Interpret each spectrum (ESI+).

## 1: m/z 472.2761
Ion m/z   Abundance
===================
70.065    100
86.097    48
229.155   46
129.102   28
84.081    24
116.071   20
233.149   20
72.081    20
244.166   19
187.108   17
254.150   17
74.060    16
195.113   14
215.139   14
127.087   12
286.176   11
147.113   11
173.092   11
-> C21H38N5O7+; most likely C21H37N5O7 as [M+H]+. No structure assigned. Confidence 0.93. Retention 0.7 min.
Annotated peaks: 286.176 = C13H24N3O4+ (C8H14N2O3 lost) | 254.150 = C12H20N3O3+ | 244.166 = C11H22N3O3+ | 233.149 = C10H21N2O4+ | 229.155 = C11H21N2O3+ | 215.139 = C10H19N2O3+ | 195.113 = C10H15N2O2+ | 187.108 = C8H15N2O3+ | 173.092 = C7H13N2O3+ | 147.113 = C6H15N2O2+ | 129.102 = C6H13N2O+ | 127.087 = C6H11N2O+ | 116.071 = C5H10NO2+ | 86.097 = C5H12N+ | 84.081 = C5H10N+ | 74.060 = C3H8NO+ | 72.081 = C4H10N+ | 70.065 = C4H8N+

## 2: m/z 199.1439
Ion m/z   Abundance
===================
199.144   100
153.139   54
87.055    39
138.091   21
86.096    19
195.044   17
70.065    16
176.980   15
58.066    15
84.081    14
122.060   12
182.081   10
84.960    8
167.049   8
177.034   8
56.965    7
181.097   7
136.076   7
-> The ion is C10H19N2O2+. Confidence 0.96. Retention 0.8 min.
Annotated peaks: 199.144 = precursor | 153.139 = C9H17N2+ (CH2O2 lost) | 138.091 = C8H12NO+ (C2H7NO lost) | 136.076 = C8H10NO+ (C2H9NO lost) | 122.060 = C7H8NO+ (C3H11NO lost) | 87.055 = C3H7N2O+ (C7H12O lost) | 86.096 = C5H12N+ (C5H7NO2 lost) | 84.081 = C5H10N+ (C5H9NO2 lost) | 70.065 = C4H8N+ (C6H11NO2 lost) | 58.066 = C3H8N+ (C7H11NO2 lost)

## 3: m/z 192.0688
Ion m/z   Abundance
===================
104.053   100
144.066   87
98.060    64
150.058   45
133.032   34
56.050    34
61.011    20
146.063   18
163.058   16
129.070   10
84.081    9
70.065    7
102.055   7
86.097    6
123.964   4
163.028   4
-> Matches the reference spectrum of N-acetyl-dl-methionine. Formula C7H13NO3S, ion [M+H]+, structure CSCCC(N=C(C)O)C(=O)O. Could also be CCCC(=O)NC(CS)C(=O)O. Compound class: Carboxylic acids and derivatives. Retention 0.9 min.
Annotated peaks: 150.058 = C5H12NO2S+ (C2H2O lost) | 146.063 = C6H12NOS+ (CH2O2 lost) | 144.066 = C6H10NO3+ (CH4S lost) | 133.032 = C5H9O2S+ (C2H5NO lost) | 104.053 = C4H10NS+ (C3H4O3 lost) | 102.055 = C4H8NO2+ (C3H6OS lost) | 98.060 = C5H8NO+ (C2H6O2S lost) | 61.011 = C2H5S+ (C5H9NO3 lost) | 56.050 = C3H6N+ (C4H8O3S lost)

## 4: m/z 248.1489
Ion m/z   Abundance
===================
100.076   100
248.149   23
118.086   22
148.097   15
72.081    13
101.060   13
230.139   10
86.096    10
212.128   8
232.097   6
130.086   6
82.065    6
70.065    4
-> C11H22NO5+; most likely C11H21NO5 as [M+H]+. No structure assigned. Confidence 0.96. Retention 0.9 min.
Annotated peaks: 248.149 = precursor | 230.139 = C11H20NO4+ (H2O lost) | 212.128 = C11H18NO3+ (2 H2O lost) | 148.097 = C6H14NO3+ (C5H8O2 lost) | 130.086 = C6H12NO2+ (C5H10O3 lost) | 118.086 = C5H12NO2+ (C6H10O3 lost) | 101.060 = C5H9O2+ (C6H13NO3 lost) | 100.076 = C5H10NO+ (C6H12O4 lost) | 86.096 = C5H12N+ (C6H10O5 lost) | 82.065 = C5H8N+ (C6H14O5 lost) | 72.081 = C4H10N+ (C7H12O5 lost) | 70.065 = C4H8N+ (C7H14O5 lost)
Possible structures for C11H21NO5 [M+H]+ (probability): 5-[(2,4-dihydroxy-3,3-dimethylbutanoyl)amino]pentanoic acid, CC(C)(CO)C(O)C(=O)NCCCCC(=O)O (in silico): 0.14 | CC(O)C(=O)CCNC(=O)C(O)C(C)(C)CO: 0.03 | other: 0.83

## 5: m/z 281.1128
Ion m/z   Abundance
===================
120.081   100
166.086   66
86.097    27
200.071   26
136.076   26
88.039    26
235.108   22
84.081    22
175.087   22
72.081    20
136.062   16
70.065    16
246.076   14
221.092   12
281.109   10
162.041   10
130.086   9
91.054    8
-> Tentative: Asp-Phe (C13H16N2O5, [M+H]+), NC(CC(=O)O)C(O)=NC(Cc1ccccc1)C(=O)O, or a close isomer. Class: Carboxylic acids and derivatives. Retention 1.0 min.
Annotated peaks: 246.076 = C13H12NO4+ (H2O + NH3 lost) | 235.108 = C12H15N2O3+ (CH2O2 lost) | 221.092 = C11H13N2O3+ (C2H4O2 lost) | 200.071 = C12H10NO2+ (CH7NO3 lost) | 175.087 = C10H11N2O+ (C3H6O4 lost) | 166.086 = C9H12NO2+ (C4H5NO3 lost) | 120.081 = C8H10N+ (C5H7NO5 lost) | 91.054 = C7H7+ (C6H10N2O5 lost) | 88.039 = C3H6NO2+ (C10H11NO3 lost)

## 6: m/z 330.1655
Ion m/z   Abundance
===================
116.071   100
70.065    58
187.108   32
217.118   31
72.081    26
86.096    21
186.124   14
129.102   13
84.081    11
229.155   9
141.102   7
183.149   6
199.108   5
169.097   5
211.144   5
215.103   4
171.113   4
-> C14H24N3O6+; most likely C14H23N3O6 as [M+H]+. No structure assigned. Likely class: Carboxylic acids and derivatives. Confidence 0.99. Retention 0.7 min.
Annotated peaks: 229.155 = C11H21N2O3+ (C3H3NO3 lost) | 217.118 = C9H17N2O4+ (C5H7NO2 lost) | 215.103 = C9H15N2O4+ (C5H9NO2 lost) | 211.144 = C11H19N2O2+ (C3H5NO4 lost) | 199.108 = C9H15N2O3+ (C5H9NO3 lost) | 187.108 = C8H15N2O3+ (C6H9NO3 lost) | 186.124 = C8H16N3O2+ (C6H8O4 lost) | 183.149 = C10H19N2O+ (C4H5NO5 lost) | 171.113 = C8H15N2O2+ (C6H9NO4 lost) | 169.097 = C8H13N2O2+ (C6H11NO4 lost) | 141.102 = C7H13N2O+ (C7H11NO5 lost) | 129.102 = C6H13N2O+ | 116.071 = C5H10NO2+ | 86.096 = C5H12N+ | 84.081 = C5H10N+ | 72.081 = C4H10N+ | 70.065 = C4H8N+
Possible structures for C14H23N3O6 [M+H]+ (probability): Asp-Val-Pro, CC(C)C(NC(=O)C(N)CC(=O)O)C(=O)N1CCCC1C(=O)O: 0.10 | other: 0.90

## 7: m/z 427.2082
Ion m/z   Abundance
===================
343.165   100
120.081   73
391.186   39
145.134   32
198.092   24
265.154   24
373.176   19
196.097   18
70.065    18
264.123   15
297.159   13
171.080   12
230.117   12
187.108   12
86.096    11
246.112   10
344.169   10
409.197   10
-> C20H31N2O8+; most likely C20H30N2O8 as [M+H]+. No structure assigned. Likely class: Carboxylic acids and derivatives. Confidence 0.98. Retention 1.3 min.
Annotated peaks: 409.197 = C20H29N2O7+ (H2O lost) | 391.186 = C20H27N2O6+ (2 H2O lost) | 373.176 = C20H25N2O5+ (3 H2O lost) | 343.165 = C19H23N2O4+ (CH8O4 lost) | 297.159 = C18H21N2O2+ (C2H10O6 lost) | 265.154 = C14H21N2O3+ (C6H10O5 lost) | 264.123 = C14H18NO4+ (C6H13NO4 lost) | 246.112 = C14H16NO3+ (C6H15NO5 lost) | 230.117 = C14H16NO2+ (C6H15NO6 lost) | 198.092 = C13H12NO+ | 196.097 = C10H14NO3+ | 187.108 = C8H15N2O3+ | 171.080 = C12H11O+ | 145.134 = C7H17N2O+ | 120.081 = C8H10N+ | 86.096 = C5H12N+ | 70.065 = C4H8N+
Possible structures for C20H30N2O8 [M+H]+ (probability): CC(C)C(NC(=O)C(Cc1ccccc1)NCC(=O)C(O)C(O)C(O)CO)C(=O)O (in silico): 0.13 | other: 0.87

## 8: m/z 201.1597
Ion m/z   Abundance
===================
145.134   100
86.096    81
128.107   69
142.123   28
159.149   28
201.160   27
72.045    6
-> C10H20N2O2, [M+H]+, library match (level 2). SMILES CCC(=O)NCCCCCNC(C)=O. Retention 1.0 min.
Annotated peaks: 201.160 = precursor | 159.149 = C8H19N2O+ (C2H2O lost) | 145.134 = C7H17N2O+ (C3H4O lost) | 142.123 = C8H16NO+ (C2H5NO lost) | 128.107 = C7H14NO+ (C3H7NO lost) | 86.096 = C5H12N+ (C5H9NO2 lost) | 72.045 = C3H6NO+ (C7H15NO lost)

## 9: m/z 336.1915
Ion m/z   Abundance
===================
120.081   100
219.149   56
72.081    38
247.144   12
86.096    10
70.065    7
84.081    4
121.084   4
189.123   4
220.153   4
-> C17H26N3O4+; most likely C17H25N3O4 as [M+H]+. No structure assigned. Confidence 1.00. Retention 1.4 min.
Annotated peaks: 247.144 = C14H19N2O2+ (C3H7NO2 lost) | 219.149 = C13H19N2O+ (C4H7NO3 lost) | 189.123 = C8H17N2O3+ (C9H9NO lost) | 120.081 = C8H10N+ | 86.096 = C5H12N+ | 84.081 = C5H10N+ | 72.081 = C4H10N+ | 70.065 = C4H8N+
Possible structures for C17H25N3O4 [M+H]+ (probability): Phe-Val-Ala, CC(NC(=O)C(NC(=O)C(N)Cc1ccccc1)C(C)C)C(=O)O: 0.45 | Phe-Ala-Val, CC(NC(=O)C(N)Cc1ccccc1)C(=O)NC(C(=O)O)C(C)C: 0.08 | other: 0.47

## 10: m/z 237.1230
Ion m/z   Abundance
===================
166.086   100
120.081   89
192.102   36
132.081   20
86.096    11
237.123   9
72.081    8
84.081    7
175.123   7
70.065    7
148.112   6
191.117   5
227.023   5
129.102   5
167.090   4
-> C12H17N2O3+; most likely C12H16N2O3 as [M+H]+. No structure assigned. Likely class: Carboxylic acids and derivatives. Confidence 0.97. Retention 0.8 min.
Annotated peaks: 237.123 = precursor | 192.102 = C11H14NO2+ (CH3NO lost) | 191.117 = C11H15N2O+ (CH2O2 lost) | 175.123 = C11H15N2+ (CH2O3 lost) | 166.086 = C9H12NO2+ (C3H5NO lost) | 148.112 = C10H14N+ (C2H3NO3 lost) | 132.081 = C9H10N+ (C3H7NO3 lost) | 129.102 = C6H13N2O+ (C6H4O2 lost) | 120.081 = C8H10N+ (C4H7NO3 lost) | 86.096 = C5H12N+ (C7H5NO3 lost) | 84.081 = C5H10N+ (C7H7NO3 lost) | 72.081 = C4H10N+ (C8H7NO3 lost) | 70.065 = C4H8N+ (C8H9NO3 lost)

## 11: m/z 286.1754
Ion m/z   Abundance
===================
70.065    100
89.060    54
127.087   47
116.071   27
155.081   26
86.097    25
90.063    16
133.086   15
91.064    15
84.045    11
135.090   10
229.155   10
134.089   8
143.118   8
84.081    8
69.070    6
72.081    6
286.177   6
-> C13H24N3O4+; most likely C13H23N3O4 as [M+H]+. No structure assigned. Confidence 0.93. Retention 1.4 min.
Annotated peaks: 286.177 = precursor | 229.155 = C11H21N2O3+ (C2H3NO lost) | 155.081 = C7H11N2O2+ (C6H13NO2 lost) | 143.118 = C7H15N2O+ (C6H9NO3 lost) | 133.086 = C6H13O3+ (C7H11N3O lost) | 127.087 = C6H11N2O+ (C7H13NO3 lost) | 116.071 = C5H10NO2+ (C8H14N2O2 lost) | 89.060 = C4H9O2+ (C9H15N3O2 lost) | 86.097 = C5H12N+ | 84.081 = C5H10N+ | 84.045 = C4H6NO+ | 72.081 = C4H10N+ | 70.065 = C4H8N+ | 69.070 = C5H9+
Possible structures for C13H23N3O4 [M+H]+ (probability): Gly-Pro-Ile, CCC(C)C(NC(=O)C1CCCN1C(=O)CN)C(=O)O: 0.07 | Gly-Pro-Leu, CC(C)CC(NC(=O)C1CCCN1C(=O)CN)C(=O)O: 0.07 | other: 0.86

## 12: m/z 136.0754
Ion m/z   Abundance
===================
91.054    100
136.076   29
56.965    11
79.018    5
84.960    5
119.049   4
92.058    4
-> The ion is C8H10NO+. Likely class: Benzene and substituted derivatives. Confidence 1.00. Retention 1.5 min.
Annotated peaks: 136.076 = precursor | 119.049 = C8H7O+ (NH3 lost) | 91.054 = C7H7+ (CH3NO lost) | 79.018 = C5H3O+ (C3H7N lost)

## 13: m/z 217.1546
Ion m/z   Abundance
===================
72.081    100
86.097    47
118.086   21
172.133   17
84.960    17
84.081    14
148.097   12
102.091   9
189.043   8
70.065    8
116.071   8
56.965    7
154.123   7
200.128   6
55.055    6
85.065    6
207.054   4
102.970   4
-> C10H21N2O3+; most likely C10H20N2O3 as [M+H]+. No structure assigned. Likely class: Carboxylic acids and derivatives. Confidence 0.92. Retention 1.1 min.
Annotated peaks: 200.128 = C10H18NO3+ (NH3 lost) | 172.133 = C9H18NO2+ (CH3NO lost) | 154.123 = C9H16NO+ (CH5NO2 lost) | 148.097 = C6H14NO3+ (C4H7N lost) | 118.086 = C5H12NO2+ (C5H9NO lost) | 116.071 = C5H10NO2+ (C5H11NO lost) | 102.091 = C5H12NO+ (C5H9NO2 lost) | 86.097 = C5H12N+ (C5H9NO3 lost) | 85.065 = C5H9O+ (C5H12N2O2 lost) | 84.081 = C5H10N+ (C5H11NO3 lost) | 72.081 = C4H10N+ (C6H11NO3 lost) | 70.065 = C4H8N+ (C6H13NO3 lost) | 55.055 = C4H7+ (C6H14N2O3 lost)

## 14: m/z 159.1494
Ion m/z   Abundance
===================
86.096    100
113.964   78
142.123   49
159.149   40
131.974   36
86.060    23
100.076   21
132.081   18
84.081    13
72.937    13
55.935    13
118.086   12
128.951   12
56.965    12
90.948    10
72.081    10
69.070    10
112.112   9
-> [M+H]+ of C3:0 Cadaverine (C8H18N2O); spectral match. CCC(=O)NCCCCCN May be an in-source fragment of scan 8. Retention 1.0 min.
Annotated peaks: 159.149 = precursor | 142.123 = C8H16NO+ (NH3 lost) | 112.112 = C7H14N+ (CH5NO lost) | 100.076 = C5H10NO+ (C3H9N lost) | 86.096 = C5H12N+ (C3H7NO lost) | 86.060 = C4H8NO+ (C4H11N lost) | 84.081 = C5H10N+ (C3H9NO lost) | 72.081 = C4H10N+ (C4H9NO lost) | 69.070 = C5H9+ (C3H10N2O lost)

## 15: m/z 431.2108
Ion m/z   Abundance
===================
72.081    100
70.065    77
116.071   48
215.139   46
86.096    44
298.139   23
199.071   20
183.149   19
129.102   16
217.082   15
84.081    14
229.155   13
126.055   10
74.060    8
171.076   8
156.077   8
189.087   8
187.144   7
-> C18H31N4O8+; most likely C18H30N4O8 as [M+H]+. No structure assigned. Confidence 0.95. Retention 0.6 min.
Annotated peaks: 298.139 = C13H20N3O5+ (C5H11NO3 lost) | 229.155 = C11H21N2O3+ | 217.082 = C8H13N2O5+ | 215.139 = C10H19N2O3+ | 199.071 = C8H11N2O4+ | 189.087 = C7H13N2O4+ | 187.144 = C9H19N2O2+ | 183.149 = C10H19N2O+ | 171.076 = C7H11N2O3+ | 156.077 = C6H10N3O2+ | 129.102 = C6H13N2O+ | 126.055 = C6H8NO2+ | 116.071 = C5H10NO2+ | 86.096 = C5H12N+ | 84.081 = C5H10N+ | 74.060 = C3H8NO+ | 72.081 = C4H10N+ | 70.065 = C4H8N+

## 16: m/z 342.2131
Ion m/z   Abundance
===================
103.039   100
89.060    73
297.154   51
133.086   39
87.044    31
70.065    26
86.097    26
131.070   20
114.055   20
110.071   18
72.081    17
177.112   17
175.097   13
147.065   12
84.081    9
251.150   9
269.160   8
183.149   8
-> The ion is C14H32NO8+. Confidence 0.98. Retention 1.6 min.
Annotated peaks: 297.154 = C12H25O8+ (C2H7N lost) | 269.160 = C11H25O7+ (C3H7NO lost) | 251.150 = C11H23O6+ (C3H9NO2 lost) | 177.112 = C8H17O4+ (C6H15NO4 lost) | 175.097 = C8H15O4+ (C6H17NO4 lost) | 147.065 = C6H11O4+ (C8H21NO4 lost) | 133.086 = C6H13O3+ | 131.070 = C6H11O3+ | 103.039 = C4H7O3+ | 89.060 = C4H9O2+ | 87.044 = C4H7O2+

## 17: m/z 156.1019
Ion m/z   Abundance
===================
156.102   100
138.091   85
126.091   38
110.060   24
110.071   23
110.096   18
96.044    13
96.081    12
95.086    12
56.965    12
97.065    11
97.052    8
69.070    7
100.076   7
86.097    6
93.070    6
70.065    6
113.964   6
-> The ion is C8H14NO2+. Confidence 0.97. Retention 1.3 min.
Annotated peaks: 156.102 = precursor | 138.091 = C8H12NO+ (H2O lost) | 126.091 = C7H12NO+ (CH2O lost) | 110.096 = C7H12N+ (CH2O2 lost) | 110.060 = C6H8NO+ (C2H6O lost) | 100.076 = C5H10NO+ (C3H4O lost) | 97.065 = C6H9O+ (C2H5NO lost) | 96.081 = C6H10N+ (C2H4O2 lost) | 96.044 = C5H6NO+ (C3H8O lost) | 95.086 = C7H11+ (CH3NO2 lost) | 93.070 = C7H9+ (CH5NO2 lost) | 86.097 = C5H12N+ (C3H2O2 lost) | 70.065 = C4H8N+ (C4H6O2 lost) | 69.070 = C5H9+ (C3H5NO2 lost)

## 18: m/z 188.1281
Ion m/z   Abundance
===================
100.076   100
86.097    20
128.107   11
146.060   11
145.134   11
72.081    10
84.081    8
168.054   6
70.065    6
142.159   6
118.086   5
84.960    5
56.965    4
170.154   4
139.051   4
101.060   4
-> C9H18NO3+; most likely C9H17NO3 as [M+H]+. No structure assigned. Confidence 0.98. Retention 1.6 min.
Annotated peaks: 128.107 = C7H14NO+ (C2H4O2 lost) | 118.086 = C5H12NO2+ (C4H6O lost) | 101.060 = C5H9O2+ (C4H9NO lost) | 100.076 = C5H10NO+ (C4H8O2 lost) | 86.097 = C5H12N+ (C4H6O3 lost) | 84.081 = C5H10N+ (C4H8O3 lost) | 72.081 = C4H10N+ (C5H8O3 lost) | 70.065 = C4H8N+ (C5H10O3 lost)

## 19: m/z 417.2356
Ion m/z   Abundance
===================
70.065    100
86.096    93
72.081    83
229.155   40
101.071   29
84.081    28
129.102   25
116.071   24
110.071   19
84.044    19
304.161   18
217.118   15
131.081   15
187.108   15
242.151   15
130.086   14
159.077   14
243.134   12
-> C18H33N4O7+; most likely C18H32N4O7 as [M+H]+. No structure assigned. Confidence 0.93. Retention 1.0 min.
Annotated peaks: 243.134 = C11H19N2O4+ (C7H14N2O3 lost) | 242.151 = C11H20N3O3+ (C7H13NO4 lost) | 229.155 = C11H21N2O3+ (C7H12N2O4 lost) | 217.118 = C9H17N2O4+ | 187.108 = C8H15N2O3+ | 159.077 = C6H11N2O3+ | 131.081 = C5H11N2O2+ | 130.086 = C6H12NO2+ | 129.102 = C6H13N2O+ | 116.071 = C5H10NO2+ | 110.071 = C5H8N3+ | 101.071 = C4H9N2O+ | 86.096 = C5H12N+ | 84.081 = C5H10N+ | 84.044 = C4H6NO+ | 72.081 = C4H10N+ | 70.065 = C4H8N+

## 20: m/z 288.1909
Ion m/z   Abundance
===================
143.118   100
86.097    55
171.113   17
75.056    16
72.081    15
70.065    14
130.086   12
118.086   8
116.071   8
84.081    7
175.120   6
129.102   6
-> C13H26N3O4+; most likely C13H25N3O4 as [M+H]+. No structure assigned. Confidence 0.96. Retention 1.5 min.
Annotated peaks: 171.113 = C8H15N2O2+ (C5H11NO2 lost) | 143.118 = C7H15N2O+ (C6H11NO3 lost) | 130.086 = C6H12NO2+ (C7H14N2O2 lost) | 129.102 = C6H13N2O+ (C7H13NO3 lost) | 118.086 = C5H12NO2+ (C8H14N2O2 lost) | 116.071 = C5H10NO2+ (C8H16N2O2 lost) | 86.097 = C5H12N+ | 84.081 = C5H10N+ | 75.056 = C2H7N2O+ | 72.081 = C4H10N+ | 70.065 = C4H8N+
Possible structures for C13H25N3O4 [M+H]+ (probability): Gly-Ile-Val, CCC(C)C(NC(=O)CN)C(=O)NC(C(=O)O)C(C)C: 0.23 | Gly-Leu-Val, CC(C)CC(NC(=O)CN)C(=O)NC(C(=O)O)C(C)C: 0.07 | other: 0.70

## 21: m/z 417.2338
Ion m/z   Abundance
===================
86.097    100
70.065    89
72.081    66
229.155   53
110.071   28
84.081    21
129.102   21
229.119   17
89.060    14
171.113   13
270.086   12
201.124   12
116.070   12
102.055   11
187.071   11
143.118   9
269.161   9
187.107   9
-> C18H33N4O7+; most likely C18H32N4O7 as [M+H]+. No structure assigned. Confidence 0.95. Retention 1.6 min.
Annotated peaks: 269.161 = C12H21N4O3+ (C6H12O4 lost) | 229.155 = C11H21N2O3+ (C7H12N2O4 lost) | 229.119 = C10H17N2O4+ (C8H16N2O3 lost) | 201.124 = C9H17N2O3+ | 187.107 = C8H15N2O3+ | 187.071 = C7H11N2O4+ | 171.113 = C8H15N2O2+ | 143.118 = C7H15N2O+ | 129.102 = C6H13N2O+ | 116.070 = C5H10NO2+ | 110.071 = C5H8N3+ | 102.055 = C4H8NO2+ | 89.060 = C4H9O2+ | 86.097 = C5H12N+ | 84.081 = C5H10N+ | 72.081 = C4H10N+ | 70.065 = C4H8N+

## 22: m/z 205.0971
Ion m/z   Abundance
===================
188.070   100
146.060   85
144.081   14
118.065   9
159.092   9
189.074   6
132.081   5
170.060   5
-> Level 2: Tryptophan | C11H12N2O2 | [M+H]+ | NC(Cc1c[nH]c2ccccc12)C(=O)O The isomer O=C(O)CNCc1c[nH]c2ccccc12 fits about as well. Compound class: Organoheterocyclic compounds / Indoles and derivatives. Retention 0.6 min.
Annotated peaks: 188.070 = C11H10NO2+ (NH3 lost) | 170.060 = C11H8NO+ (H2O + NH3 lost) | 159.092 = C10H11N2+ (CH2O2 lost) | 146.060 = C9H8NO+ (C2H5NO lost) | 144.081 = C10H10N+ (CH3NO2 lost) | 132.081 = C9H10N+ (C2H3NO2 lost) | 118.065 = C8H8N+ (C3H5NO2 lost)

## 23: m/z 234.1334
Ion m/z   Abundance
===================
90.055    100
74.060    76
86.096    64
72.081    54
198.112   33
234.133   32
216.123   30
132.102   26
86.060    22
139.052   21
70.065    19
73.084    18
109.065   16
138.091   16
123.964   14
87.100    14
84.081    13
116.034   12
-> C10H20NO5+; most likely C10H19NO5 as [M+H]+. No structure assigned. Likely class: Carboxylic acids and derivatives. Confidence 0.97. Retention 0.8 min.
Annotated peaks: 234.133 = precursor | 216.123 = C10H18NO4+ (H2O lost) | 198.112 = C10H16NO3+ (2 H2O lost) | 138.091 = C8H12NO+ (C2H8O4 lost) | 132.102 = C6H14NO2+ (C4H6O3 lost) | 116.034 = C4H6NO3+ (C6H14O2 lost) | 109.065 = C7H9O+ (C3H11NO4 lost) | 90.055 = C3H8NO2+ (C7H12O3 lost) | 86.096 = C5H12N+ (C5H8O5 lost) | 86.060 = C4H8NO+ (C6H12O4 lost) | 84.081 = C5H10N+ (C5H10O5 lost) | 74.060 = C3H8NO+ (C7H12O4 lost) | 72.081 = C4H10N+ (C6H10O5 lost) | 70.065 = C4H8N+ (C6H12O5 lost)

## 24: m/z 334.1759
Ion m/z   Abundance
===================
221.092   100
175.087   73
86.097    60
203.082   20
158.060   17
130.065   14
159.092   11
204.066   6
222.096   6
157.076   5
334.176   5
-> C17H24N3O4+; most likely C17H23N3O4 as [M+H]+. No structure assigned. Likely class: Carboxylic acids and derivatives. Confidence 0.97. Retention 1.1 min.
Annotated peaks: 334.176 = precursor | 221.092 = C11H13N2O3+ (C6H11NO lost) | 204.066 = C11H10NO3+ (C6H14N2O lost) | 203.082 = C11H11N2O2+ (C6H13NO2 lost) | 175.087 = C10H11N2O+ (C7H13NO3 lost) | 159.092 = C10H11N2+ (C7H13NO4 lost) | 158.060 = C10H8NO+ (C7H16N2O3 lost) | 157.076 = C10H9N2+ (C7H15NO4 lost) | 130.065 = C9H8N+ | 86.097 = C5H12N+
Possible structures for C17H23N3O4 [M+H]+ (probability): CC(C)CC(N)C(=O)NC(CC1C(=O)Nc2ccccc21)C(=O)O (in silico): 0.11 | other: 0.89

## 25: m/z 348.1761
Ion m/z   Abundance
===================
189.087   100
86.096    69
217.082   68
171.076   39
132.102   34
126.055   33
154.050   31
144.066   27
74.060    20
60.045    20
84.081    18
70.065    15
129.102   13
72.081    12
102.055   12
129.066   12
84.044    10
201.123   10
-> C14H26N3O7+; most likely C14H25N3O7 as [M+H]+. No structure assigned. Confidence 0.98. Retention 0.9 min.
Annotated peaks: 217.082 = C8H13N2O5+ (C6H13NO2 lost) | 201.123 = C9H17N2O3+ (C5H9NO4 lost) | 189.087 = C7H13N2O4+ (C7H13NO3 lost) | 171.076 = C7H11N2O3+ (C7H15NO4 lost) | 154.050 = C7H8NO3+ (C7H18N2O4 lost) | 144.066 = C6H10NO3+ | 132.102 = C6H14NO2+ | 129.102 = C6H13N2O+ | 129.066 = C5H9N2O2+ | 126.055 = C6H8NO2+ | 102.055 = C4H8NO2+ | 86.096 = C5H12N+ | 84.081 = C5H10N+ | 84.044 = C4H6NO+ | 74.060 = C3H8NO+ | 72.081 = C4H10N+ | 70.065 = C4H8N+ | 60.045 = C2H6NO+

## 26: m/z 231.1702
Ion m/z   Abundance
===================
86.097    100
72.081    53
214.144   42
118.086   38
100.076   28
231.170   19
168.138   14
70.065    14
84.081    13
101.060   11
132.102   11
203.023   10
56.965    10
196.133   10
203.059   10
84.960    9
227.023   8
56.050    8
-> C11H23N2O3+; most likely C11H22N2O3 as [M+H]+. No structure assigned. Likely class: Carboxylic acids and derivatives. Confidence 0.95. Retention 1.4 min.
Annotated peaks: 231.170 = precursor | 214.144 = C11H20NO3+ (NH3 lost) | 196.133 = C11H18NO2+ (H2O + NH3 lost) | 168.138 = C10H18NO+ (CH5NO2 lost) | 132.102 = C6H14NO2+ (C5H9NO lost) | 118.086 = C5H12NO2+ (C6H11NO lost) | 101.060 = C5H9O2+ (C6H14N2O lost) | 100.076 = C5H10NO+ (C6H13NO2 lost) | 86.097 = C5H12N+ (C6H11NO3 lost) | 84.081 = C5H10N+ (C6H13NO3 lost) | 72.081 = C4H10N+ (C7H13NO3 lost) | 70.065 = C4H8N+ (C7H15NO3 lost) | 56.050 = C3H6N+ (C8H17NO3 lost)
Possible structures for C11H22N2O3 [M+H]+ (probability): 2-(5-aminopentanoylamino)-4-methylpentanoic acid, CC(C)CC(NC(=O)CCCCN)C(=O)O: 0.36 | other: 0.64

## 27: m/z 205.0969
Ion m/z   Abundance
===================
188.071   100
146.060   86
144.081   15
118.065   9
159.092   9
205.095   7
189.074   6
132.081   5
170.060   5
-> Neutral formula C11H12N2O2 ([M+H]+); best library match Tryptophan, SMILES NC(Cc1c[nH]c2ccccc12)C(=O)O. Could also be O=C(O)CNCc1c[nH]c2ccccc12. Compound class: Organoheterocyclic compounds / Indoles and derivatives. Retention 1.2 min.
Annotated peaks: 205.095 = precursor | 188.071 = C11H10NO2+ (NH3 lost) | 170.060 = C11H8NO+ (H2O + NH3 lost) | 159.092 = C10H11N2+ (CH2O2 lost) | 146.060 = C9H8NO+ (C2H5NO lost) | 144.081 = C10H10N+ (CH3NO2 lost) | 132.081 = C9H10N+ (C2H3NO2 lost) | 118.065 = C8H8N+ (C3H5NO2 lost)

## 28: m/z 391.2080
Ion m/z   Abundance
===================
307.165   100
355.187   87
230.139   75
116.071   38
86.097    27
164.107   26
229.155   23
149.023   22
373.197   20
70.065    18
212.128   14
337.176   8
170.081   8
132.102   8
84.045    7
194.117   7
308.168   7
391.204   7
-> C17H31N2O8+; most likely C17H30N2O8 as [M+H]+. No structure assigned. Likely class: Carboxylic acids and derivatives. Confidence 0.97. Retention 1.2 min.
Annotated peaks: 391.204 = precursor | 373.197 = C17H29N2O7+ (H2O lost) | 355.187 = C17H27N2O6+ (2 H2O lost) | 337.176 = C17H25N2O5+ (3 H2O lost) | 307.165 = C16H23N2O4+ (CH8O4 lost) | 230.139 = C11H20NO4+ (C6H11NO4 lost) | 229.155 = C11H21N2O3+ (C6H10O5 lost) | 212.128 = C11H18NO3+ (C6H13NO5 lost) | 194.117 = C11H16NO2+ (C6H15NO6 lost) | 170.081 = C8H12NO3+ | 164.107 = C10H14NO+ | 149.023 = C8H5O3+ | 132.102 = C6H14NO2+ | 116.071 = C5H10NO2+ | 86.097 = C5H12N+ | 84.045 = C4H6NO+ | 70.065 = C4H8N+
Possible structures for C17H30N2O8 [M+H]+ (probability): CC(C)CC(NCC(=O)C(O)C(O)C(O)CO)C(=O)N1CCCC1C(=O)O (in silico): 0.15 | other: 0.85

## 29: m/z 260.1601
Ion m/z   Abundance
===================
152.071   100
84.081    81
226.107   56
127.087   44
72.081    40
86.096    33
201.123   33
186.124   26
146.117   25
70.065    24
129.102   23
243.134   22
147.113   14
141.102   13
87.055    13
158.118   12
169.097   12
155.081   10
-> C11H22N3O4+; most likely C11H21N3O4 as [M+H]+. No structure assigned. Likely class: Carboxylic acids and derivatives. Confidence 0.96. Retention 1.4 min.
Annotated peaks: 243.134 = C11H19N2O4+ (NH3 lost) | 201.123 = C9H17N2O3+ (C2H5NO lost) | 186.124 = C8H16N3O2+ (C3H6O2 lost) | 169.097 = C8H13N2O2+ (C3H9NO2 lost) | 158.118 = C8H16NO2+ (C3H6N2O2 lost) | 155.081 = C7H11N2O2+ (C4H11NO2 lost) | 152.071 = C8H10NO2+ (C3H12N2O2 lost) | 147.113 = C6H15N2O2+ (C5H7NO2 lost) | 146.117 = C7H16NO2+ (C4H6N2O2 lost) | 141.102 = C7H13N2O+ (C4H9NO3 lost) | 129.102 = C6H13N2O+ (C5H9NO3 lost) | 127.087 = C6H11N2O+ (C5H11NO3 lost) | 87.055 = C3H7N2O+ (C8H15NO3 lost) | 86.096 = C5H12N+ (C6H10N2O4 lost) | 84.081 = C5H10N+ (C6H12N2O4 lost) | 72.081 = C4H10N+ (C7H12N2O4 lost) | 70.065 = C4H8N+ (C7H14N2O4 lost)
Possible structures for C11H21N3O4 [M+H]+ (probability): CCOC(=O)C(NC(=O)C(N)CC(N)=O)C(C)C (in silico): 0.20 | other: 0.80

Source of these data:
Source: Homo sapiens
Instrument: Q Exactive
Study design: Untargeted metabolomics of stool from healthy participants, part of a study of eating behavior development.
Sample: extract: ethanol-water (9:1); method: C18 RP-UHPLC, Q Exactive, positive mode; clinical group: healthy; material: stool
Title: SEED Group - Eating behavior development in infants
